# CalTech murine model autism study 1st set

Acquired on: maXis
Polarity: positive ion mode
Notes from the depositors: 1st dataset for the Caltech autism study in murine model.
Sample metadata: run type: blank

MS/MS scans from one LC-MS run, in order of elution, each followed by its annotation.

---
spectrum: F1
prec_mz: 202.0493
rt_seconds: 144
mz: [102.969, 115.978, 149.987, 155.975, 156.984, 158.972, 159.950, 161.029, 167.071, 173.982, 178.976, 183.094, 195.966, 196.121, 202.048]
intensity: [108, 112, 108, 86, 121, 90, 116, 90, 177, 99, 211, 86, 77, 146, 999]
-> Not annotated.

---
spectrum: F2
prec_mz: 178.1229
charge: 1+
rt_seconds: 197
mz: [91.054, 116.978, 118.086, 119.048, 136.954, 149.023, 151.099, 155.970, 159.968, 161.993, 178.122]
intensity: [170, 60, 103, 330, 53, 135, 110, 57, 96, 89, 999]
assignment: ["C7H7+ (C4H9NO lost)", null, null, "C8H7O+ (C3H9N lost)", null, null, "C9H13NO+•", null, null, null, "C11H16NO+ (precursor)"]
-> Likely formula C11H15NO ([M+H]+, ion C11H16NO+). Estimated probability 0.94.

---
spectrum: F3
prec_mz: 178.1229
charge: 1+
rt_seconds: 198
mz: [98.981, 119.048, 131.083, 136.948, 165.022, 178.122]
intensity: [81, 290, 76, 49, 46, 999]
assignment: [null, "C8H7O+ (C3H9N lost)", null, null, null, "C11H16NO+ (precursor)"]
-> The ion is C11H16NO+. Estimated probability 0.98.
